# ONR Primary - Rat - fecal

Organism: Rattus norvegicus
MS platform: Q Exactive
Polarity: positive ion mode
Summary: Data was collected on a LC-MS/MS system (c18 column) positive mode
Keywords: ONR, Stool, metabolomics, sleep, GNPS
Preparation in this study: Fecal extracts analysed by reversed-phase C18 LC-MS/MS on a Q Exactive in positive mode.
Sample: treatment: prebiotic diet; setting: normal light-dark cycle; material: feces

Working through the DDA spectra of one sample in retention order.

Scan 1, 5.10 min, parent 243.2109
[243.2109, 100] (precursor)
[226.8769, 4]
[226.0811, 14]
[191.8821, 4]
[187.1484, 6] (C14H19+)
[174.8397, 4]
[161.1328, 6] (C12H17+)
[159.1174, 4] (C12H15+)
[149.1332, 9] (C11H17+)
[147.1171, 19] (C11H15+)
[135.1171, 9] (C10H15+)
[121.1015, 7] (C9H13+)
[119.0855, 5] (C9H11+)
[109.1012, 5] (C8H13+)
[105.0703, 7] (C8H9+)
[95.0855, 15] (C7H11+)
[81.0702, 15] (C6H9+)
[69.8879, 4]
Call: The ion is C18H27+.
Candidates, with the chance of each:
  CC12CCC3C4CCC(O)CC4CCC3C1CCC2O as [M+H-2H2O]+: 22%
  CC12CC=C3C4CCCC=C4CCC3C1CCC2 as [M+H]+: 20%
  CC12CCC3C4CCC=CC4CCC3C1CCC2O as [M+H-H2O]+: 15%
  not listed: 43%

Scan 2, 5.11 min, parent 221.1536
[221.1540, 59] (precursor)
[203.1433, 29] (C14H19O+)
[185.1329, 22] (C14H17+)
[175.1485, 15] (C13H19+)
[175.1121, 6] (C12H15O+)
[165.0913, 9] (C10H13O2+)
[162.1361, 6]
[161.1327, 100] (C12H17+)
[159.1169, 21] (C12H15+)
[147.0803, 6] (C10H11O+)
[145.1010, 6] (C11H13+)
[143.0860, 9] (C11H11+)
[133.1014, 9] (C10H13+)
[127.0756, 10] (C7H11O2+)
[121.1013, 8] (C9H13+)
[119.0857, 21] (C9H11+)
[109.0650, 6] (C7H9O+)
[107.0856, 38] (C8H11+)
[105.0700, 18] (C8H9+)
[101.0596, 5] (C5H9O2+)
[95.0855, 11] (C7H11+)
[93.0700, 16] (C7H9+)
[85.0651, 8] (C5H9O+)
[81.0701, 19] (C6H9+)
[79.0546, 6] (C6H7+)
Call: Likely formula C14H20O2 ([M+H]+, ion C14H21O2+).

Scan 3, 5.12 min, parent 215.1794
[215.1798, 100] (precursor)
[202.0480, 4]
[159.1176, 16] (C12H15+)
[147.8831, 3]
[145.1011, 7] (C11H13+)
[133.1018, 11] (C10H13+)
[121.1015, 5] (C9H13+)
[119.0851, 11] (C9H11+)
[107.0856, 13] (C8H11+)
[105.0698, 7] (C8H9+)
[93.0698, 3] (C7H9+)
[74.0967, 4]
[59.0128, 2]
Call: The ion is C16H23+.

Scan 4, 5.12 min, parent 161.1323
[161.1327, 100] (precursor)
[133.1013, 29] (C10H13+)
[119.0855, 47] (C9H11+)
[107.0857, 7] (C8H11+)
[106.0733, 2]
[105.0700, 49] (C8H9+)
[95.0857, 8] (C7H11+)
[93.0700, 11] (C7H9+)
[91.0545, 18] (C7H7+)
[84.9600, 6]
[81.0702, 16] (C6H9+)
[79.0544, 7] (C6H7+)
[69.0703, 2] (C5H9+)
[67.0547, 3] (C5H7+)
Call: The ion is C12H17+.

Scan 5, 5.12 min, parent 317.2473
[317.2481, 100] (precursor)
[299.2343, 7]
[299.2018, 12]
[281.2263, 6] (C21H29+)
[271.2049, 27] (C19H27O+)
[257.2281, 5]
[255.2106, 6] (C19H27+)
[253.1949, 16] (C19H25+)
[217.1578, 3]
[212.1509, 4]
[211.1482, 5]
[199.1491, 5] (C15H19+)
[197.1321, 7]
[189.1272, 5] (C13H17O+)
[180.1022, 12]
[175.1115, 4] (C12H15O+)
[173.1326, 4] (C13H17+)
[161.1327, 6] (C12H17+)
[159.1180, 5] (C12H15+)
[151.1120, 3] (C10H15O+)
[149.1327, 50] (C11H17+)
[149.0963, 11] (C10H13O+)
[147.1168, 14] (C11H15+)
[145.1016, 4] (C11H13+)
[137.0779, 3]
[135.1170, 13] (C10H15+)
[123.1171, 7] (C9H15+)
[121.1015, 6] (C9H13+)
[109.1013, 6] (C8H13+)
[107.0856, 18] (C8H11+)
[97.1015, 4] (C7H13+)
[95.0857, 13] (C7H11+)
[93.0700, 13] (C7H9+)
[81.0701, 13] (C6H9+)
[67.0547, 6] (C5H7+)
[60.0449, 14]
Call: The ion is C21H33O2+.

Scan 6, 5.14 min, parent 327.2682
[327.2688, 91] (precursor)
[324.1684, 7]
[309.2571, 49] (C23H33+)
[285.8989, 8]
[227.1795, 8] (C17H23+)
[215.1801, 100] (C16H23+)
[201.1636, 8] (C15H21+)
[163.1477, 8] (C12H19+)
[161.1337, 14]
[159.1171, 14] (C12H15+)
[149.1328, 9] (C11H17+)
[145.1017, 8] (C11H13+)
[121.1012, 15] (C9H13+)
[119.0855, 9] (C9H11+)
[109.1010, 12] (C8H13+)
[107.0859, 10] (C8H11+)
[95.0858, 14] (C7H11+)
[81.0704, 9] (C6H9+)
Call: The ion is C23H35O+. Likely class: Steroids and steroid derivatives.

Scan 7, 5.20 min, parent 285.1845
[285.1850, 74] (precursor)
[239.1798, 28] (C18H23+)
[215.1073, 9] (C14H15O2+)
[203.1067, 9] (C13H15O2+)
[189.0909, 14] (C12H13O2+)
[183.1172, 5] (C14H15+)
[169.1017, 5] (C13H13+)
[163.0758, 21] (C10H11O2+)
[157.1014, 20] (C12H13+)
[143.0854, 17] (C11H11+)
[133.1013, 51] (C10H13+)
[131.0856, 100] (C10H11+)
[109.1013, 55] (C8H13+)
[95.0855, 16] (C7H11+)
Call: The ion is C19H25O2+.

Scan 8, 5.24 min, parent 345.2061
[327.1966, 27] (C21H27O3+)
[268.1787, 15]
[267.1744, 100] (C19H23O+)
[225.1273, 34] (C16H17O+)
[224.1200, 6]
[187.1120, 35] (C13H15O+)
Call: Likely formula C21H28O4 ([M+H]+, ion C21H29O4+). Likely class: Prenol lipids.
Candidates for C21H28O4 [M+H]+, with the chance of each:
  COC(=O)C1(C)CCCC2(C)c3ccc(C(C)C)cc3C(=O)C(O)C12: 14%
  Methyl 15-hydroxy-7-oxodehydroabietate, COC(=O)C1(C)CCCC2(C)c3ccc(C(C)(C)O)cc3C(=O)CC12: 6%
  not listed: 80%

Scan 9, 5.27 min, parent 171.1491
[171.1495, 100] (precursor)
[148.9775, 47]
[143.0856, 22]
[130.9667, 19]
[129.0701, 8]
[128.0625, 3]
[125.9610, 4]
[107.9505, 5]
[106.9634, 6]
[100.1124, 5] (C6H14N+)
[89.9398, 5]
[89.0711, 82] (C3H9N2O+)
[88.9528, 31]
[83.0857, 17] (C6H11+)
[72.0448, 51] (C3H6NO+)
[55.0548, 4] (C4H7+)
Call: The ion is C9H19N2O+.
Candidates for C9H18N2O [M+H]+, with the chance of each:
  3-Cyclohexyl-1,1-dimethylurea, CN(C)C(=O)NC1CCCCC1: 37%
  not listed: 63%

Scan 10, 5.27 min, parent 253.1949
[253.1954, 100] (precursor)
[239.1763, 6]
[238.1718, 78] (C18H22+•)
[225.1637, 4] (C17H21+)
[223.1482, 25] (C17H19+)
[211.1487, 14] (C16H19+)
[209.1565, 3]
[197.1331, 24] (C15H17+)
[183.1168, 19] (C14H15+)
[171.1176, 14] (C13H15+)
[157.1016, 6] (C12H13+)
[143.0855, 4] (C11H11+)
[131.0860, 11] (C10H11+)
[129.0697, 4] (C10H9+)
[109.1014, 10] (C8H13+)
[98.9843, 25]
[95.0857, 7] (C7H11+)
Call: The ion is C19H25+.

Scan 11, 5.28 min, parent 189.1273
[189.1276, 100] (precursor)
[181.9060, 2]
[172.1192, 3]
[171.1171, 35] (C13H15+)
[156.0934, 4]
[149.0241, 5]
[147.1169, 5] (C11H15+)
[147.0811, 5] (C10H11O+)
[143.0858, 46] (C11H11+)
[141.9318, 3]
[131.0856, 3] (C10H11+)
[129.0702, 13] (C10H9+)
[105.0703, 5] (C8H9+)
[95.0856, 3] (C7H11+)
[81.0705, 3] (C6H9+)
[61.8872, 2]
Call: The ion is C13H17O+.

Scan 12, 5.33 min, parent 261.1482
[261.1487, 100] (precursor)
[243.1377, 26] (C16H19O2+)
[215.1430, 25] (C15H19O+)
[201.1274, 63] (C14H17O+)
[197.1329, 9] (C15H17+)
[183.1163, 8] (C14H15+)
[173.1334, 8] (C13H17+)
[149.0950, 7]
[147.0797, 7] (C10H11O+)
[145.1009, 7] (C11H13+)
[141.9296, 5]
[135.0807, 9] (C9H11O+)
[133.1017, 6] (C10H13+)
[119.0856, 14] (C9H11+)
[99.0442, 7] (C5H7O2+)
[97.0649, 10] (C6H9O+)
[95.0489, 5] (C6H7O+)
[90.9768, 14]
Call: The ion is C16H21O3+.
